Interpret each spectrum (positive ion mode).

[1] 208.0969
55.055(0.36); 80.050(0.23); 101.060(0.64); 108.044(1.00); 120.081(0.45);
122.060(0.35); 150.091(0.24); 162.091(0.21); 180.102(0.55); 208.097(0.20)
Ion formula C11H14NO3+; adduct and structure open. tR 2.6 min.
Peak formulas, by exact mass: 208.097 precursor; 180.102 C10H14NO2+ (CO lost); 162.091 C10H12NO+ (CH2O2 lost); 150.091 C9H12NO+ (C2H2O2 lost); 122.060 C7H8NO+ (C4H6O2 lost); 120.081 C8H10N+ (C3H4O3 lost); 108.044 C6H6NO+; 101.060 C5H9O2+; 80.050 C5H6N+; 55.055 C4H7+

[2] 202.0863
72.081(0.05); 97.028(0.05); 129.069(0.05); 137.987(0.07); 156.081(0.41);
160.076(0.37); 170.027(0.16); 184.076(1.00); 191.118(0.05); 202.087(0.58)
Precursor ion composition C12H12NO2+; no structure assigned. tR 2.4 min.
Peak formulas, by exact mass: 202.087 precursor; 184.076 C12H10NO+ (H2O lost); 160.076 C10H10NO+ (C2H2O lost); 156.081 C11H10N+ (CH2O2 lost); 129.069 C10H9+ (C2H3NO2 lost); 97.028 C5H5O2+

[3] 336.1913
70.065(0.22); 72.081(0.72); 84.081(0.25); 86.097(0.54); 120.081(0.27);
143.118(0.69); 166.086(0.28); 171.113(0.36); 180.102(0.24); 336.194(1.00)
No confident match or formula. tR 2.5 min.

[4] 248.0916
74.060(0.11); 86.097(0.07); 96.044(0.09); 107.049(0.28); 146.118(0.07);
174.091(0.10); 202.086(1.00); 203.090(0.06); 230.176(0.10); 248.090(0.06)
Best ion formula, uncertain: C13H14NO4+. tR 2.1 min.
Peak formulas, by exact mass: 248.090 precursor; 202.086 C12H12NO2+ (CH2O2 lost); 174.091 C11H12NO+ (C2H2O3 lost); 107.049 C7H7O+; 96.044 C5H6NO+; 74.060 C3H8NO+

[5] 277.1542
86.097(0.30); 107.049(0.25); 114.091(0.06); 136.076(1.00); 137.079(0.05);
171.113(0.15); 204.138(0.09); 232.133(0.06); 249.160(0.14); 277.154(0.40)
[M+H]+ of Cyclo(Tyr-Leu) (C15H20N2O3); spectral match. CC(C)CC1NC(=O)C(Cc2ccc(O)cc2)NC1=O A positional isomer or stereoisomer could give the same spectrum. Class: Organic acids and derivatives > Carboxylic acids and derivatives. tR 2.4 min.
Peak formulas, by exact mass: 277.154 precursor; 249.160 C14H21N2O2+ (CO lost); 232.133 C14H18NO2+ (CH3NO lost); 204.138 C13H18NO+ (C2H3NO2 lost); 171.113 C8H15N2O2+; 136.076 C8H10NO+; 114.091 C6H12NO+; 107.049 C7H7O+; 86.097 C5H12N+

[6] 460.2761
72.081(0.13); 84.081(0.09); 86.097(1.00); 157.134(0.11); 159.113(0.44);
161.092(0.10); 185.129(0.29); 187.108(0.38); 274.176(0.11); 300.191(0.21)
C20H38N5O7+; most likely C20H37N5O7 as [M+H]+. No structure assigned. Likely class: Carboxylic acids and derivatives. tR 2.1 min.
Ranked candidates for C20H37N5O7 [M+H]+: CCC(C)C(NC(=O)C(NC(=O)C(N)CO)C(C)C)C(=O)NC(C)C(=O)NC(C)C(=O)O (in silico): 11%; something else: 89%
Peak formulas, by exact mass: 300.191 C14H26N3O4+; 274.176 C12H24N3O4+; 187.108 C8H15N2O3+; 185.129 C9H17N2O2+; 161.092 C6H13N2O3+; 159.113 C7H15N2O2+; 157.134 C8H17N2O+; 86.097 C5H12N+; 84.081 C5H10N+; 72.081 C4H10N+

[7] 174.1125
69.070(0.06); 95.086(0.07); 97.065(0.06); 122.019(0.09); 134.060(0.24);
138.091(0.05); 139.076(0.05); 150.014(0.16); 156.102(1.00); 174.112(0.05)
Ion formula C8H16NO3+; adduct and structure open. tR 2.4 min.
Peak formulas, by exact mass: 174.112 precursor; 156.102 C8H14NO2+ (H2O lost); 139.076 C8H11O2+ (H2O + NH3 lost); 138.091 C8H12NO+ (2 H2O lost); 97.065 C6H9O+ (C2H7NO2 lost); 95.086 C7H11+ (CH5NO3 lost); 69.070 C5H9+

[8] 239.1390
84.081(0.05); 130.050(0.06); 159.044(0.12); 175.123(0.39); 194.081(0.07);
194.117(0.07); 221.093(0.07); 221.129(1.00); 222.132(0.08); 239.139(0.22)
Ion formula C12H19N2O3+; adduct and structure open. tR 2.2 min.
Peak formulas, by exact mass: 239.139 precursor; 221.129 C12H17N2O2+ (H2O lost); 194.117 C11H16NO2+ (CH3NO lost); 194.081 C10H12NO3+ (C2H7N lost); 175.123 C11H15N2+ (CH2O2 + H2O lost); 130.050 C5H8NO3+; 84.081 C5H10N+

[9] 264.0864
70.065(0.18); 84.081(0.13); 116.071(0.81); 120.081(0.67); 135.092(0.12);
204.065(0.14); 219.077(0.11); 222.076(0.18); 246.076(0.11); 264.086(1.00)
Ion formula C13H14NO5+; adduct and structure open. tR 2.2 min.
Peak formulas, by exact mass: 264.086 precursor; 246.076 C13H12NO4+ (H2O lost); 222.076 C11H12NO4+ (C2H2O lost); 204.065 C11H10NO3+ (C2H4O2 lost); 120.081 C8H10N+; 116.071 C5H10NO2+; 84.081 C5H10N+; 70.065 C4H8N+

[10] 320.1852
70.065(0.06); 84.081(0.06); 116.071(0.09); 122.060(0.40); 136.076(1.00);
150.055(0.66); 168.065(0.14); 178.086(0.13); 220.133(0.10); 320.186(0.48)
Ion formula C18H26NO4+; adduct and structure open. tR 2.6 min.
Peak formulas, by exact mass: 320.186 precursor; 220.133 C13H18NO2+; 178.086 C10H12NO2+; 168.065 C8H10NO3+; 150.055 C8H8NO2+; 136.076 C8H10NO+; 122.060 C7H8NO+; 116.071 C5H10NO2+; 84.081 C5H10N+; 70.065 C4H8N+

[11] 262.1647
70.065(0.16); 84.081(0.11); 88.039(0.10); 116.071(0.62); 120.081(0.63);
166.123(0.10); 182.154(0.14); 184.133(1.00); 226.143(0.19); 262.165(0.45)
C12H24NO5+; most likely C12H23NO5 as [M+H]+. No structure assigned. tR 2.2 min.
Peak formulas, by exact mass: 262.165 precursor; 226.143 C12H20NO3+ (2 H2O lost); 184.133 C10H18NO2+ (C2H6O3 lost); 182.154 C11H20NO+ (CH4O4 lost); 166.123 C10H16NO+ (C2H8O4 lost); 120.081 C8H10N+; 116.071 C5H10NO2+; 88.039 C3H6NO2+; 84.081 C5H10N+; 70.065 C4H8N+

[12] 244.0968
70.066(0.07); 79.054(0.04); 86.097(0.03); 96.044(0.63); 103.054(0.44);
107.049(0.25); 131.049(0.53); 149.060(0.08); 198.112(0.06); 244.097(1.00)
Ion formula C14H14NO3+; adduct and structure open. Likely class: Phenylpropanoic acids. tR 2.1 min.
Ranked candidates for C14H14NO3 [M]+: 2-(3-hydroxypyridin-1-ium-1-yl)-3-phenylpropanoate, O=C(O)C(Cc1ccccc1)[n+]1cccc(O)c1: 30%; something else: 70%
Peak formulas, by exact mass: 244.097 precursor; 149.060 C9H9O2+ (C5H5NO lost); 131.049 C9H7O+; 107.049 C7H7O+; 103.054 C8H7+; 96.044 C5H6NO+; 79.054 C6H7+; 70.066 C4H8N+

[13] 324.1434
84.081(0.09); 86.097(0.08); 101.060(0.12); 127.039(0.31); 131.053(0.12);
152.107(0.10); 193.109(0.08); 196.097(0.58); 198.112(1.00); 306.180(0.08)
C16H22NO6+; most likely C16H21NO6 as [M+H]+. No structure assigned. tR 2.3 min.
Peak formulas, by exact mass: 198.112 C10H16NO3+; 196.097 C10H14NO3+; 152.107 C9H14NO+; 127.039 C6H7O3+; 101.060 C5H9O2+; 86.097 C5H12N+; 84.081 C5H10N+

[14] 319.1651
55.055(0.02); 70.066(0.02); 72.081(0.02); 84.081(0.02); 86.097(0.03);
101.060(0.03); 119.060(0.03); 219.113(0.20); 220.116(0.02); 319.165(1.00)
Best ion formula, uncertain: C17H23N2O4+. tR 2.2 min.
Ranked candidates for C17H23N2O4 [M]+: O=C(O)CCCCn1c[n+](CCCCC(=O)O)c2ccccc21 (in silico): 15%; something else: 85%
Peak formulas, by exact mass: 319.165 precursor; 219.113 C12H15N2O2+; 119.060 C7H7N2+; 101.060 C5H9O2+; 86.097 C5H12N+; 84.081 C5H10N+; 72.081 C4H10N+; 70.066 C4H8N+; 55.055 C4H7+

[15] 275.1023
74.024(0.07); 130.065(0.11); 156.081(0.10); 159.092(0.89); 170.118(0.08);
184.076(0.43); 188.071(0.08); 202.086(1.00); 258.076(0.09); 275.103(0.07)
Formula C14H14N2O4 ([M+H]+), rings plus double bonds: 9. No structure assigned. tR 2.4 min.
Peak formulas, by exact mass: 275.103 precursor; 258.076 C14H12NO4+ (NH3 lost); 202.086 C12H12NO2+ (C2H3NO2 lost); 188.071 C11H10NO2+ (C3H5NO2 lost); 184.076 C12H10NO+ (C2H5NO3 lost); 159.092 C10H11N2+; 156.081 C11H10N+; 130.065 C9H8N+; 74.024 C2H4NO2+

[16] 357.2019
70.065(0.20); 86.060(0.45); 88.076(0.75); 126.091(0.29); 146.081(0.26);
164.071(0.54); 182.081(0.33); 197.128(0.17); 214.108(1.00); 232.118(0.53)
Ion formula C17H29N2O6+; adduct and structure open. This ion alone may not settle the call. tR 2.5 min.
Peak formulas, by exact mass: 232.118 C10H18NO5+; 214.108 C10H16NO4+; 197.128 C10H17N2O2+; 182.081 C9H12NO3+; 164.071 C9H10NO2+; 146.081 C6H12NO3+; 126.091 C7H12NO+; 88.076 C4H10NO+; 86.060 C4H8NO+; 70.065 C4H8N+

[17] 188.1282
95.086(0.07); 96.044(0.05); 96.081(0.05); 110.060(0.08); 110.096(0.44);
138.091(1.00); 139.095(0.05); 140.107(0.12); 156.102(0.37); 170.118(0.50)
Ion formula C9H18NO3+; adduct and structure open. tR 2.5 min.
Peak formulas, by exact mass: 170.118 C9H16NO2+ (H2O lost); 156.102 C8H14NO2+ (CH4O lost); 140.107 C8H14NO+ (CH4O2 lost); 138.091 C8H12NO+ (CH6O2 lost); 110.096 C7H12N+ (C2H6O3 lost); 110.060 C6H8NO+ (C3H10O2 lost); 96.081 C6H10N+ (C3H8O3 lost); 96.044 C5H6NO+ (C4H12O2 lost); 95.086 C7H11+ (C2H7NO3 lost)

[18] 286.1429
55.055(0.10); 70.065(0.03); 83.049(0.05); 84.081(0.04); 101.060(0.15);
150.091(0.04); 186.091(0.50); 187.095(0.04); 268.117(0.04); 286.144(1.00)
Ion formula C17H20NO3+; adduct and structure open. tR 2.2 min.
Peak formulas, by exact mass: 286.144 precursor; 186.091 C12H12NO+; 150.091 C9H12NO+; 101.060 C5H9O2+; 84.081 C5H10N+; 83.049 C5H7O+; 70.065 C4H8N+; 55.055 C4H7+

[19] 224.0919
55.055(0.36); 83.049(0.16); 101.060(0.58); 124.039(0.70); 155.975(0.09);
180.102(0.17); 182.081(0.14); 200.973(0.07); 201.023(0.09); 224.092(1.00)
Ion formula C11H14NO4+; adduct and structure open. tR 2.3 min.
Peak formulas, by exact mass: 224.092 precursor; 182.081 C9H12NO3+ (C2H2O lost); 180.102 C10H14NO2+ (CO2 lost); 124.039 C6H6NO2+; 101.060 C5H9O2+; 83.049 C5H7O+; 55.055 C4H7+

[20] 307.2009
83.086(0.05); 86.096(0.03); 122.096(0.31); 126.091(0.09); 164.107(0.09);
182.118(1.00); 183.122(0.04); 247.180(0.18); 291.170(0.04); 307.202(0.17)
Best ion formula, uncertain: C17H27N2O3+. tR 2.5 min.
Peak formulas, by exact mass: 307.202 precursor; 291.170 C16H23N2O3+ (CH4 lost); 247.180 C15H23N2O+ (C2H4O2 lost); 182.118 C10H16NO2+; 164.107 C10H14NO+; 126.091 C7H12NO+; 122.096 C8H12N+; 83.086 C6H11+

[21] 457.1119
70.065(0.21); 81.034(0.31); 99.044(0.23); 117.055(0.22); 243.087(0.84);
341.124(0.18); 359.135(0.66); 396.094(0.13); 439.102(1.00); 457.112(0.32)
Putatively flavin mononucleotide (C17H21N4O9P, [M+H]+): Cc1cc2nc3c(=O)[nH]c(=O)nc-3n(CC(O)C(O)C(O)COP(=O)(O)O)c2cc1C Stereochemistry is not determined. (Nucleosides, nucleotides, and analogues > Flavin nucleotides). tR 2.2 min.
Peak formulas, by exact mass: 457.112 precursor; 439.102 C17H20N4O8P+ (H2O lost); 396.094 C16H19N3O7P+ (CH3NO2 lost); 359.135 C17H19N4O5+ (H3PO4 lost); 117.055 C5H9O3+; 99.044 C5H7O2+; 81.034 C5H5O+; 70.065 C4H8N+

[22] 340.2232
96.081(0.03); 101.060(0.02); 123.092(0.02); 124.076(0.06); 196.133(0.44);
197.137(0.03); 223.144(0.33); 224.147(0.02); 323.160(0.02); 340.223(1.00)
Best ion formula, uncertain: C17H30N3O4+. tR 2.1 min.
Peak formulas, by exact mass: 340.223 precursor; 223.144 C12H19N2O2+; 196.133 C11H18NO2+; 124.076 C7H10NO+; 123.092 C7H11N2+; 96.081 C6H10N+

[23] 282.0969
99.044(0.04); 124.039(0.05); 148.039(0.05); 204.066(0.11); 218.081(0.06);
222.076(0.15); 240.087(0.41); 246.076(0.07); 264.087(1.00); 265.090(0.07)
C13H16NO6+; most likely C13H15NO6 as [M+H]+. No structure assigned. tR 2.2 min.
Peak formulas, by exact mass: 264.087 C13H14NO5+ (H2O lost); 246.076 C13H12NO4+ (2 H2O lost); 240.087 C11H14NO5+ (C2H2O lost); 222.076 C11H12NO4+ (C2H4O2 lost); 218.081 C12H12NO3+ (CH2O2 + H2O lost); 204.066 C11H10NO3+ (C2H6O3 lost); 148.039 C8H6NO2+; 124.039 C6H6NO2+; 99.044 C5H7O2+

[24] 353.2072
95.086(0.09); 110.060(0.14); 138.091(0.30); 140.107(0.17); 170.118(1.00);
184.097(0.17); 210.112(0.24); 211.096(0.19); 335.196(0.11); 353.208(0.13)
Ion C18H29N2O5+; neutral C18H28N2O5, RDBE 6; structure open. tR 2.6 min.
Peak formulas, by exact mass: 353.208 precursor; 335.196 C18H27N2O4+ (H2O lost); 211.096 C11H15O4+; 210.112 C11H16NO3+; 184.097 C9H14NO3+; 170.118 C9H16NO2+; 140.107 C8H14NO+; 138.091 C8H12NO+; 110.060 C6H8NO+; 95.086 C7H11+

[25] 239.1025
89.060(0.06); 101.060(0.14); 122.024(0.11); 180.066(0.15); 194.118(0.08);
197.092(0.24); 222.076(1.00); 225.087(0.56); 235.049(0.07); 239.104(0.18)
C11H15N2O4+; most likely C11H14N2O4 as [M+H]+. No structure assigned. tR 2.3 min.
Peak formulas, by exact mass: 239.104 precursor; 225.087 C10H13N2O4+ (CH2 lost); 222.076 C11H12NO4+ (NH3 lost); 197.092 C9H13N2O3+ (C2H2O lost); 180.066 C9H10NO3+ (C2H5NO lost); 122.024 C6H4NO2+; 101.060 C5H9O2+; 89.060 C4H9O2+

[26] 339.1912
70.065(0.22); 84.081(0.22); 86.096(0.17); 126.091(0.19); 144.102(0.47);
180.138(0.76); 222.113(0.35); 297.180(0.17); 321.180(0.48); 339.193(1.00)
Ion formula C17H27N2O5+; adduct and structure open. tR 2.5 min.
Peak formulas, by exact mass: 339.193 precursor; 321.180 C17H25N2O4+ (H2O lost); 297.180 C15H25N2O4+ (C2H2O lost); 222.113 C12H16NO3+; 180.138 C11H18NO+; 144.102 C7H14NO2+; 126.091 C7H12NO+; 86.096 C5H12N+; 84.081 C5H10N+; 70.065 C4H8N+

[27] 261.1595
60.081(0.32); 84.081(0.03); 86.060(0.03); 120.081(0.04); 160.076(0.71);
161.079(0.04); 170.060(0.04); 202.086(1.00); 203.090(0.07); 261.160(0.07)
Ion formula C15H21N2O2+; adduct and structure open. Likely class: Carboxylic acids and derivatives. tR 2.5 min.
Peak formulas, by exact mass: 261.160 precursor; 202.086 C12H12NO2+ (C3H9N lost); 160.076 C10H10NO+; 60.081 C3H10N+

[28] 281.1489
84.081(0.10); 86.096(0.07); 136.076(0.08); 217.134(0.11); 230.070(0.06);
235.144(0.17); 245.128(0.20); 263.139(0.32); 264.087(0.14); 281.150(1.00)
C14H21N2O4+; most likely C14H20N2O4 as [M+H]+. No structure assigned. tR 2.1 min.
Peak formulas, by exact mass: 281.150 precursor; 263.139 C14H19N2O3+ (H2O lost); 245.128 C14H17N2O2+ (2 H2O lost); 235.144 C13H19N2O2+ (CH2O2 lost); 217.134 C13H17N2O+ (CH2O2 + H2O lost); 136.076 C8H10NO+; 86.096 C5H12N+; 84.081 C5H10N+

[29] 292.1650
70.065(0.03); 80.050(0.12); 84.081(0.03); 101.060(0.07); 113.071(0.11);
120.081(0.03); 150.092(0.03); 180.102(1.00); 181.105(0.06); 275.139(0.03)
Best ion formula, uncertain: C15H22N3O3+. tR 2.3 min.
Peak formulas, by exact mass: 180.102 C10H14NO2+; 113.071 C5H9N2O+; 101.060 C5H9O2+; 80.050 C5H6N+

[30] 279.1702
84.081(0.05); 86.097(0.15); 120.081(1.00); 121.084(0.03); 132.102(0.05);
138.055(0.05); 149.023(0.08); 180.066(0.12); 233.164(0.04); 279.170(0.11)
Putatively H-Phe-Leu-OH (C15H22N2O3, [M+H]+): CC(C)CC(NC(=O)C(N)Cc1ccccc1)C(=O)O Ambiguous: Phenylalanylisoleucine (CCC(C)C(NC(=O)C(N)Cc1ccccc1)C(=O)O) fits too. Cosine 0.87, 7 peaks. tR 2.4 min.
Peak formulas, by exact mass: 279.170 precursor; 233.164 C14H21N2O+ (CH2O2 lost); 132.102 C6H14NO2+; 120.081 C8H10N+; 86.097 C5H12N+; 84.081 C5H10N+

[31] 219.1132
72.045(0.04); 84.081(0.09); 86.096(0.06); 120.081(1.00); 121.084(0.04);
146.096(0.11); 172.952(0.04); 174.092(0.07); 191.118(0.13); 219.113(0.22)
Level 3: related to the [M+H-H2O]+ ion of Prolylyphenylalanine, O=C(O)C(Cc1ccccc1)N=C(O)C1CCCN1, with -C2H2 (-26.0157 Da). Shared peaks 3, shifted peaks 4. That gives C12H15N2O2+. The scaffold is a hypothesis. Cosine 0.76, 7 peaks. tR 2.2 min.
Peak formulas, by exact mass: 219.113 precursor; 191.118 C11H15N2O+ (CO lost); 146.096 C10H12N+ (C2H3NO2 lost); 120.081 C8H10N+ (C4H5NO2 lost); 72.045 C3H6NO+

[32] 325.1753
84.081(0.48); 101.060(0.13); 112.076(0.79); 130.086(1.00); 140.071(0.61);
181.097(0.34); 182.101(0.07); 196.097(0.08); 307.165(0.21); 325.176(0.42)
Best ion formula, uncertain: C16H25N2O5+. tR 2.4 min.
Peak formulas, by exact mass: 325.176 precursor; 307.165 C16H23N2O4+ (H2O lost); 196.097 C10H14NO3+; 181.097 C9H13N2O2+; 140.071 C7H10NO2+; 130.086 C6H12NO2+; 112.076 C6H10NO+; 101.060 C5H9O2+; 84.081 C5H10N+

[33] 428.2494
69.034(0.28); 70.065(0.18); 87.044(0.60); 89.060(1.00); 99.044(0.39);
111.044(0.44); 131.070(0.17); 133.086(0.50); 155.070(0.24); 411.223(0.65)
C18H38NO10+; most likely C18H34O10 as [M+NH4]+. No structure assigned. tR 2.4 min.
Peak formulas, by exact mass: 411.223 C18H35O10+ (NH3 lost); 155.070 C8H11O3+; 133.086 C6H13O3+; 131.070 C6H11O3+; 111.044 C6H7O2+; 99.044 C5H7O2+; 89.060 C4H9O2+; 87.044 C4H7O2+; 69.034 C4H5O+

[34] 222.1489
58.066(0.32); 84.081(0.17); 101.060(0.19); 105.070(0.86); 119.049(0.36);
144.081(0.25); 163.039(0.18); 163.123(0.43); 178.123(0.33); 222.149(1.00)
Ion formula C13H20NO2+; adduct and structure open. tR 2.1 min.
Peak formulas, by exact mass: 222.149 precursor; 178.123 C11H16NO+ (C2H4O lost); 144.081 C10H10N+ (C3H10O2 lost); 119.049 C8H7O+; 105.070 C8H9+; 101.060 C5H9O2+; 84.081 C5H10N+; 58.066 C3H8N+

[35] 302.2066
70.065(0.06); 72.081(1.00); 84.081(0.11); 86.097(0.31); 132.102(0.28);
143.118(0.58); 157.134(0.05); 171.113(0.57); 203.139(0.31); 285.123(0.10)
C14H28N3O4+; most likely C14H27N3O4 as [M+H]+. No structure assigned. tR 2.2 min.
Ranked candidates for C14H27N3O4 [M+H]+: Ala-Val-Ile, CCC(C)C(NC(=O)C(NC(=O)C(C)N)C(C)C)C(=O)O: 17%; Ala-Val-Leu, CC(C)CC(NC(=O)C(NC(=O)C(C)N)C(C)C)C(=O)O: 12%; something else: 71%
Peak formulas, by exact mass: 203.139 C9H19N2O3+ (C5H9NO lost); 171.113 C8H15N2O2+; 157.134 C8H17N2O+; 143.118 C7H15N2O+; 132.102 C6H14NO2+; 86.097 C5H12N+; 84.081 C5H10N+; 72.081 C4H10N+; 70.065 C4H8N+

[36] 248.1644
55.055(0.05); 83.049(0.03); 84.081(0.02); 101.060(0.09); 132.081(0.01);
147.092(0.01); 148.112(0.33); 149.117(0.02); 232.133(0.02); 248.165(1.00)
Ion formula C15H22NO2+; adduct and structure open. tR 2.4 min.
Peak formulas, by exact mass: 248.165 precursor; 232.133 C14H18NO2+ (CH4 lost); 148.112 C10H14N+; 101.060 C5H9O2+; 84.081 C5H10N+; 83.049 C5H7O+; 55.055 C4H7+

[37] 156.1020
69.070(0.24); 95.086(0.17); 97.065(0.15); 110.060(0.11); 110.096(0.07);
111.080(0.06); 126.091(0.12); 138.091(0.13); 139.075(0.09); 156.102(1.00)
Ion formula C8H14NO2+; adduct and structure open. tR 2.5 min.
Peak formulas, by exact mass: 156.102 precursor; 139.075 C8H11O2+ (NH3 lost); 138.091 C8H12NO+ (H2O lost); 126.091 C7H12NO+ (CH2O lost); 111.080 C7H11O+ (CH3NO lost); 110.096 C7H12N+ (CH2O2 lost); 110.060 C6H8NO+ (C2H6O lost); 97.065 C6H9O+ (C2H5NO lost); 95.086 C7H11+ (CH3NO2 lost); 69.070 C5H9+ (C3H5NO2 lost)

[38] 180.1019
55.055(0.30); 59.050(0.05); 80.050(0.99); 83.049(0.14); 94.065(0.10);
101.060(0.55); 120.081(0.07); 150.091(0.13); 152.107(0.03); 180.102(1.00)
Ion formula C10H14NO2+; adduct and structure open. Possibly formed in the source. tR 2.3 min.
Peak formulas, by exact mass: 180.102 precursor; 150.091 C9H12NO+ (CH2O lost); 120.081 C8H10N+ (C2H4O2 lost); 101.060 C5H9O2+ (C5H5N lost); 94.065 C6H8N+ (C4H6O2 lost); 83.049 C5H7O+ (C5H7NO lost); 80.050 C5H6N+; 59.050 C3H7O+; 55.055 C4H7+

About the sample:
Organism or sample type: Homo sapiens
Mass spectrometer: Q Exactive
Preparation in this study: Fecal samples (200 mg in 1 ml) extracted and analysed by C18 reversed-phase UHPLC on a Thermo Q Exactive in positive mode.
Material: stool
Treatment: stored dry (no buffer)
Method: C18 RP UHPLC positive, Q Exactive
Dataset: Neurogerm Core buffer-stored samples.
